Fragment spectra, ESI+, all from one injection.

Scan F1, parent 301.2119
mass=69.0699;height=7 C5H9+
mass=71.0856;height=6 C5H11+
mass=81.0700;height=10 C6H9+
mass=87.0553;height=45 C3H7N2O+
mass=88.0393;height=46 C3H6NO2+
mass=95.0854;height=55 C7H11+
mass=105.0738;height=42
mass=109.1013;height=8 C8H13+
mass=133.0607;height=100 C4H9N2O3+
mass=151.1478;height=12 C11H19+
mass=169.1586;height=6 C11H21O+
mass=186.1857;height=8 C11H24NO+
mass=217.2288;height=6
mass=284.1853;height=18 C15H26NO4+ loss of NH3
Result: Ion C15H29N2O4+, likely [M+H]+ of C15H28N2O4; structure open. Eluted at 5.6 min.

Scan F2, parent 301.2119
mass=57.0702;height=22 C4H9+
mass=69.0701;height=19 C5H9+
mass=71.0858;height=20 C5H11+
mass=81.0700;height=14 C6H9+
mass=83.0855;height=6 C6H11+
mass=85.1012;height=19 C6H13+
mass=87.0553;height=84 C3H7N2O+
mass=88.0393;height=74 C3H6NO2+
mass=95.0855;height=93 C7H11+
mass=105.0737;height=31
mass=109.1009;height=13 C8H13+
mass=116.0340;height=15 C4H6NO3+
mass=133.0606;height=100 C4H9N2O3+
mass=186.1851;height=19 C11H24NO+
Result: The ion is C15H29N2O4+. Eluted at 5.6 min.

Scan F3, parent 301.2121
mass=57.0700;height=8 C4H9+
mass=69.0698;height=9 C5H9+
mass=81.0699;height=9 C6H9+
mass=87.0553;height=49 C3H7N2O+
mass=88.0394;height=51 C3H6NO2+
mass=95.0856;height=64 C7H11+
mass=105.0738;height=22
mass=109.1010;height=4 C8H13+
mass=116.0339;height=7 C4H6NO3+
mass=133.0607;height=100 C4H9N2O3+
mass=151.1482;height=15 C11H19+
mass=169.1587;height=8 C11H21O+
mass=186.1854;height=13 C11H24NO+
mass=284.1858;height=23 C15H26NO4+ loss of NH3
Result: The ion is C15H29N2O4+. Class: Carboxylic acids and derivatives. Eluted at 5.6 min.

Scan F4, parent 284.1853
mass=57.0702;height=31 C4H9+
mass=69.0701;height=25 C5H9+
mass=71.0857;height=24 C5H11+
mass=81.0701;height=20 C6H9+
mass=85.1012;height=10 C6H13+
mass=88.0393;height=95 C3H6NO2+
mass=95.0856;height=100 C7H11+
mass=99.0079;height=7 C4H3O3+
mass=109.1012;height=9 C8H13+
mass=124.1239;height=5
mass=151.1479;height=6 C11H19+
mass=186.1851;height=29 C11H24NO+ loss of C4H2O3
mass=188.7897;height=5
Result: The ion is C15H26NO4+. Eluted at 5.6 min.

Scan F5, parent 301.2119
mass=57.0702;height=81 C4H9+
mass=63.0633;height=21
mass=67.0542;height=21 C5H7+
mass=69.0698;height=25 C5H9+
mass=70.0287;height=18 C3H4NO+
mass=71.0857;height=33 C5H11+
mass=74.0237;height=63 C2H4NO2+
mass=81.0697;height=25 C6H9+
mass=85.1010;height=20 C6H13+
mass=87.0553;height=100 C3H7N2O+
mass=88.0393;height=69 C3H6NO2+
mass=95.0856;height=80 C7H11+
mass=105.0739;height=28
mass=133.0604;height=31 C4H9N2O3+
Result: The ion is C15H29N2O4+. Eluted at 5.6 min.

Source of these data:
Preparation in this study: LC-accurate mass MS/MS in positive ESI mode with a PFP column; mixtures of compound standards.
Method: positive ESI, PFP column
Run type: standard
Material: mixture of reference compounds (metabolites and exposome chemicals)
Dataset: 2022 CASMI Contest - Raw Data
Tags: CASMI Metabolomics
Accession: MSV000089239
